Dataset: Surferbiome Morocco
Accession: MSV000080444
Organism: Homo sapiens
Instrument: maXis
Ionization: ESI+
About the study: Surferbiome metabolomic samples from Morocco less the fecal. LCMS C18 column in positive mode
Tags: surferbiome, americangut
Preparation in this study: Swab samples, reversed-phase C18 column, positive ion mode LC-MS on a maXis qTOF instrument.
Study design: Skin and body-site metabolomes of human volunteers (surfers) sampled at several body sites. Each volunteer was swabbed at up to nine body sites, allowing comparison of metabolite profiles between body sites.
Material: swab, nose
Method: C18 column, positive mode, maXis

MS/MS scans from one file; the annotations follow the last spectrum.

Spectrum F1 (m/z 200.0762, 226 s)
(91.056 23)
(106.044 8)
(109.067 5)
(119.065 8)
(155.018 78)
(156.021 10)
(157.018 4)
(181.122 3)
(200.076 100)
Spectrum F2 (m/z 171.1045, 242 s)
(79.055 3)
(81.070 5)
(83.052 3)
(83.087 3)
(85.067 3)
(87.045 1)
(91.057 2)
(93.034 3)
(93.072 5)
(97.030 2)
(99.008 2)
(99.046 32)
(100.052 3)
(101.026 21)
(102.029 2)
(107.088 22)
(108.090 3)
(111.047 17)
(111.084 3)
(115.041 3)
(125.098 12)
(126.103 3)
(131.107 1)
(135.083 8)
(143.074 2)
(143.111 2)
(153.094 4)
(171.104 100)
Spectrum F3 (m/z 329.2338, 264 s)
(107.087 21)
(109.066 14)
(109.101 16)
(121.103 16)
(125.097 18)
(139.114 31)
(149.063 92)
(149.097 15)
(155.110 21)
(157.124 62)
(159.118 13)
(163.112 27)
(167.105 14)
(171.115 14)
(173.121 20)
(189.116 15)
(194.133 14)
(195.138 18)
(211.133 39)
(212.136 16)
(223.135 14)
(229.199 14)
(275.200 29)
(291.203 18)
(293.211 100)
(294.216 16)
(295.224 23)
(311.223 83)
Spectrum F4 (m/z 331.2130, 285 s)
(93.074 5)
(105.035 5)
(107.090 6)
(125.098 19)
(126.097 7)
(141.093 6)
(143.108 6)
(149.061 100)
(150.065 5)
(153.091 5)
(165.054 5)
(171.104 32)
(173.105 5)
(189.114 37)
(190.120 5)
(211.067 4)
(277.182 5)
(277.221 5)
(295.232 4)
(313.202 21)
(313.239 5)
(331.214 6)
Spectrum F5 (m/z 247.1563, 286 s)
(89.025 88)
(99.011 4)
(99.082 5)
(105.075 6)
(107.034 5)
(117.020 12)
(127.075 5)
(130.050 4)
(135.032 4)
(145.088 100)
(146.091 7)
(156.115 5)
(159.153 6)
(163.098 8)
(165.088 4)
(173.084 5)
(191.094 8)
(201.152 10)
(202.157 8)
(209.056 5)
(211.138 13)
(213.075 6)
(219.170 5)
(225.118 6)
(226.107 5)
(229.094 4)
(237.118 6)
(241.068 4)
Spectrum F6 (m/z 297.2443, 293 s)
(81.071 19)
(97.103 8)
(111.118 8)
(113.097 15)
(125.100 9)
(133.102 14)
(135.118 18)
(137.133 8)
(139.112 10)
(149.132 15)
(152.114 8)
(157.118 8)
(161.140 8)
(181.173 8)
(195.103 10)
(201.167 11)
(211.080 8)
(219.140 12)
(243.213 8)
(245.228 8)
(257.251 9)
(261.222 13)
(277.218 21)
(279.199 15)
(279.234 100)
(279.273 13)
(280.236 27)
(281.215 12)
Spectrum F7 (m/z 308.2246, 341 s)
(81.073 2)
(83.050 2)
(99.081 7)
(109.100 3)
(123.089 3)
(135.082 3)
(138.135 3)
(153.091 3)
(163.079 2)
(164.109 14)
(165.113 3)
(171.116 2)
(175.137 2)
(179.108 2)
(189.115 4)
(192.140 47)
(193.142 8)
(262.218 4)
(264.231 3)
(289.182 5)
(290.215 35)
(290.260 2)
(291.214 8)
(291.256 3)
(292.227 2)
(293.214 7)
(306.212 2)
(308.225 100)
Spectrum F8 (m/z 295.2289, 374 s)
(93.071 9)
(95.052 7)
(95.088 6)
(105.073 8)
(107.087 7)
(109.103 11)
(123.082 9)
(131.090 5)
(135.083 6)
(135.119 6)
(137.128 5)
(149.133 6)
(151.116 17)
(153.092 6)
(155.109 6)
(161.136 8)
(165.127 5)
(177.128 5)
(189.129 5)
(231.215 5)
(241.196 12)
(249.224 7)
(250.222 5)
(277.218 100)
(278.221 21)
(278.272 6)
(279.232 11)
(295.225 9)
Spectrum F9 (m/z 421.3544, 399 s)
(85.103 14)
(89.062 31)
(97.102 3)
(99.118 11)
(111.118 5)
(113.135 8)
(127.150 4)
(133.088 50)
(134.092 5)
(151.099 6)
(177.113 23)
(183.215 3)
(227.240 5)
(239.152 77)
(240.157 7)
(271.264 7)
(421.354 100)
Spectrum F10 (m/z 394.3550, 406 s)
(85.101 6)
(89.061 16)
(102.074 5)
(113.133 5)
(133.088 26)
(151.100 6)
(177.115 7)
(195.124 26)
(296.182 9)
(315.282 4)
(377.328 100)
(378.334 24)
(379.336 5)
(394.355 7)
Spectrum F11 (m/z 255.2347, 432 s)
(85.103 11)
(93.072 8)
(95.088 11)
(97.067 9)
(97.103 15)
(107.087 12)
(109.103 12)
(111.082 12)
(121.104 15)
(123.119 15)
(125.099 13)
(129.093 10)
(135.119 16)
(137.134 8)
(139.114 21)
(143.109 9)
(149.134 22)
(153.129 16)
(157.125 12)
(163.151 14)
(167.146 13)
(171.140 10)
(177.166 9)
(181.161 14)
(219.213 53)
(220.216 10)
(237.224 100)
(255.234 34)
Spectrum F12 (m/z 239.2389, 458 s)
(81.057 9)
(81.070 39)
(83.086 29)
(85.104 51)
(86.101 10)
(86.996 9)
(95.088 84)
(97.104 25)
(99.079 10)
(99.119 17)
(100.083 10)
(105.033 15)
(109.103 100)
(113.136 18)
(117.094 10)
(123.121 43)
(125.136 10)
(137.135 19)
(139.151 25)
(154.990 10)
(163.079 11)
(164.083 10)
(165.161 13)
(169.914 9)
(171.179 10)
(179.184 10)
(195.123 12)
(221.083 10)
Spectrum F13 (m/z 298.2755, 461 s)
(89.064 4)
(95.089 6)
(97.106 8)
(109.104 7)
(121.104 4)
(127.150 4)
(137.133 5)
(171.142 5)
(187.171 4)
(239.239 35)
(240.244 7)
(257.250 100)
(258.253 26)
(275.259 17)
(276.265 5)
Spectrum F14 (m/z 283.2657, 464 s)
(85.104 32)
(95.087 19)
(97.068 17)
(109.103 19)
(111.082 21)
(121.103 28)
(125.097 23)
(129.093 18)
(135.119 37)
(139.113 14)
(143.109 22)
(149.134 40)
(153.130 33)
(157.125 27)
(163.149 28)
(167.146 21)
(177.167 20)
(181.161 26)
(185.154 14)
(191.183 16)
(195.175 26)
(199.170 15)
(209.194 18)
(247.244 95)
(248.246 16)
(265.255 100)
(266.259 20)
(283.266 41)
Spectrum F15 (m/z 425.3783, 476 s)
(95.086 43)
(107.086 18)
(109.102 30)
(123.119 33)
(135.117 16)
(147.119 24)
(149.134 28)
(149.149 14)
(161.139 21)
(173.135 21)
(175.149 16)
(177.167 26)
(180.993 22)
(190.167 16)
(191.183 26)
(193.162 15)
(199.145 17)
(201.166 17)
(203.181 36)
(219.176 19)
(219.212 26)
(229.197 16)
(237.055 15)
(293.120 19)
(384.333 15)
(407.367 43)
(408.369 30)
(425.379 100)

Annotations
F1 (200.0762): The ion is C9H14NO2S+.
Peak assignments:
200.076: C9H14NO2S+ (precursor)
155.018: C7H7O2S+ (loss of C2H7N)
109.067: C7H9O+ (loss of C2H5NOS)
91.056: C7H7+
F2 (171.1045): C9H15O3+; most likely C9H14O3 as [M+H]+. No structure assigned.
Peak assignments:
171.104: C9H15O3+ (precursor)
135.083: C9H11O+ (loss of 2 H2O)
125.098: C8H13O+ (loss of CH2O2)
115.041: C5H7O3+ (loss of C4H8)
101.026: C4H5O3+ (loss of C5H10)
99.046: C5H7O2+ (loss of C4H8O)
99.008: C4H3O3+ (loss of C5H12)
97.030: C5H5O2+ (loss of C4H10O)
93.034: C6H5O+ (loss of C3H10O2)
87.045: C4H7O2+ (loss of C5H8O)
85.067: C5H9O+ (loss of C4H6O2)
83.087: C6H11+ (loss of C3H4O3)
83.052: C5H7O+ (loss of C4H8O2)
81.070: C6H9+ (loss of C3H6O3)
79.055: C6H7+ (loss of C3H8O3)
F3 (329.2338): C18H33O5+; most likely C18H32O5 as [M+H]+. No structure assigned.
Peak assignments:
311.223: C18H31O4+ (loss of H2O)
293.211: C18H29O3+ (loss of 2 H2O)
275.200: C18H27O2+ (loss of 3 H2O)
229.199: C17H25+
211.133: C12H19O3+
195.138: C12H19O2+
163.112: C11H15O+
159.118: C12H15+
157.124: C9H17O2+
155.110: C9H15O2+
149.097: C10H13O+
149.063: C9H9O2+
139.114: C9H15O+
125.097: C8H13O+
121.103: C9H13+
109.101: C8H13+
109.066: C7H9O+
107.087: C8H11+
F4 (331.2130): Best ion formula, uncertain: C17H31O6+.
Peak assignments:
331.214: C17H31O6+ (precursor)
313.202: C17H29O5+ (loss of H2O)
277.182: C17H25O3+ (loss of 3 H2O)
189.114: C9H17O4+
171.104: C9H15O3+
153.091: C9H13O2+
149.061: C9H9O2+
143.108: C8H15O2+
141.093: C8H13O2+
125.098: C8H13O+
105.035: C7H5O+
Ranked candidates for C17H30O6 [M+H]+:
O=C(O)CCCCCCCOC(=O)CCCCCCCC(=O)O (in silico) (0.10)
not listed (0.90)
F5 (247.1563): C12H23O5+; most likely C12H22O5 as [M+H]+. No structure assigned.
Peak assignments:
201.152: C11H21O3+ (loss of CH2O2)
191.094: C8H15O5+ (loss of C4H8)
173.084: C8H13O4+ (loss of C4H10O)
163.098: C7H15O4+ (loss of C5H8O)
145.088: C7H13O3+
127.075: C7H11O2+
117.020: C4H5O4+
107.034: C3H7O4+
99.082: C6H11O+
89.025: C3H5O3+
Ranked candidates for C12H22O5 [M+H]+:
dibutyl (s)-malate, CCCCOC(=O)CC(O)C(=O)OCCCC (0.19)
butyl 2-(2-butoxy-2-oxoethoxy)acetate, CCCCOC(=O)COCC(=O)OCCCC (0.06)
not listed (0.75)
F6 (297.2443): The ion is C18H33O3+.
Peak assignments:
281.215: C17H29O3+ (loss of CH4)
279.234: C18H31O2+ (loss of H2O)
261.222: C18H29O+ (loss of 2 H2O)
243.213: C18H27+ (loss of 3 H2O)
201.167: C15H21+ (loss of C3H12O3)
149.132: C11H17+
139.112: C9H15O+
137.133: C10H17+
135.118: C10H15+
133.102: C10H13+
113.097: C7H13O+
111.118: C8H15+
97.103: C7H13+
81.071: C6H9+
F7 (308.2246): C18H30NO3+; most likely C18H29NO3 as [M+H]+. No structure assigned.
Peak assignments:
308.225: C18H30NO3+ (precursor)
290.215: C18H28NO2+ (loss of H2O)
262.218: C17H28NO+ (loss of CH2O2)
192.140: C12H18NO+
179.108: C11H15O2+
164.109: C10H14NO+
153.091: C9H13O2+
135.082: C9H11O+
99.081: C6H11O+
83.050: C5H7O+
F8 (295.2289): C18H31O3+; most likely C18H30O3 as [M+H]+. No structure assigned.
Peak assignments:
277.218: C18H29O2+ (loss of H2O)
249.224: C17H29O+ (loss of CH2O2)
241.196: C18H25+ (loss of 3 H2O)
231.215: C17H27+ (loss of CH2O2 + H2O)
177.128: C12H17O+
165.127: C11H17O+
155.109: C9H15O2+
153.092: C9H13O2+
149.133: C11H17+
135.119: C10H15+
135.083: C9H11O+
123.082: C8H11O+
109.103: C8H13+
107.087: C8H11+
95.088: C7H11+
93.071: C7H9+
F9 (421.3544): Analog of Laureth-5 (CCCCCCCCCCCCOCCOCCOCCOCCOCCO); mass difference +14.0157, +CH2. (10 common, 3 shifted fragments) So [M+H]+ of C23H48O6. Probably one more CH2 (methylated form or homolog); the site is not known. Treat the relationship as a lead only.
Peak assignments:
421.354: C23H49O6+ (precursor)
239.152: C10H23O6+
151.099: C6H15O4+
127.150: C9H19+
113.135: C8H17+
111.118: C8H15+
99.118: C7H15+
97.102: C7H13+
85.103: C6H13+
F10 (394.3550): C21H48NO5+; most likely C21H44O5 as [M+NH4]+. No structure assigned. Likely class: Organooxygen compounds.
Peak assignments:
394.355: C21H48NO5+ (precursor)
377.328: C21H45O5+ (loss of NH3)
195.124: C8H19O5+
113.133: C8H17+
85.101: C6H13+
Ranked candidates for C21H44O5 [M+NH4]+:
2-[2-[2-(2-tridecoxyethoxy)ethoxy]ethoxy]ethanol, CCCCCCCCCCCCCOCCOCCOCCOCCO (0.24)
2-[2-[2-[2-(11-methyldodecoxy)ethoxy]ethoxy]ethoxy]ethanol, CC(C)CCCCCCCCCCOCCOCCOCCOCCO (0.10)
CCCCCCCCCC(C)CCOCCOCCOCCOCCO (in silico) (0.03)
not listed (0.63)
F11 (255.2347): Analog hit: FA 18:1 | [M+H]+ | delta -28.0313 | -C2H4. (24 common, 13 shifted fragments) That gives C16H30O2 ([M+H]+). Most simply C2H4 fewer (chain two carbons shorter), position undetermined. The link is tentative.
Peak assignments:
255.234: C16H31O2+ (precursor)
237.224: C16H29O+ (loss of H2O)
219.213: C16H27+ (loss of 2 H2O)
181.161: C12H21O+ (loss of C4H10O)
177.166: C13H21+ (loss of C3H10O2)
171.140: C10H19O2+ (loss of C6H12)
167.146: C11H19O+ (loss of C5H12O)
157.125: C9H17O2+ (loss of C7H14)
153.129: C10H17O+
143.109: C8H15O2+
139.114: C9H15O+
137.134: C10H17+
135.119: C10H15+
129.093: C7H13O2+
125.099: C8H13O+
123.119: C9H15+
121.104: C9H13+
111.082: C7H11O+
109.103: C8H13+
107.087: C8H11+
97.103: C7H13+
97.067: C6H9O+
95.088: C7H11+
93.072: C7H9+
F12 (239.2389): The ion is C16H31O+. Likely class: Fatty Acyls.
Peak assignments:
137.135: C10H17+
109.103: C8H13+
99.119: C7H15+
95.088: C7H11+
85.104: C6H13+
83.086: C6H11+
81.070: C6H9+
F13 (298.2755): The ion is C18H36NO2+.
Peak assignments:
257.250: C16H33O2+ (loss of C2H3N)
239.239: C16H31O+ (loss of C2H5NO)
187.171: C11H23O2+
137.133: C10H17+
127.150: C9H19+
109.104: C8H13+
F14 (283.2657): The ion is C18H35O2+.
Peak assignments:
283.266: C18H35O2+ (precursor)
265.255: C18H33O+ (loss of H2O)
247.244: C18H31+ (loss of 2 H2O)
209.194: C14H25O+ (loss of C4H10O)
199.170: C12H23O2+ (loss of C6H12)
195.175: C13H23O+ (loss of C5H12O)
185.154: C11H21O2+ (loss of C7H14)
181.161: C12H21O+
167.146: C11H19O+
157.125: C9H17O2+
153.130: C10H17O+
149.134: C11H17+
143.109: C8H15O2+
139.113: C9H15O+
135.119: C10H15+
129.093: C7H13O2+
125.097: C8H13O+
121.103: C9H13+
111.082: C7H11O+
109.103: C8H13+
95.087: C7H11+
85.104: C6H13+
F15 (425.3783): The ion is C30H49O+.
Peak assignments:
425.379: C30H49O+ (precursor)
407.367: C30H47+ (loss of H2O)
229.197: C17H25+
219.212: C16H27+
219.176: C15H23O+
203.181: C15H23+
201.166: C15H21+
193.162: C13H21O+
175.149: C13H19+
173.135: C13H17+
149.134: C11H17+
147.119: C11H15+
135.117: C10H15+
123.119: C9H15+
109.102: C8H13+
107.086: C8H11+
95.086: C7H11+
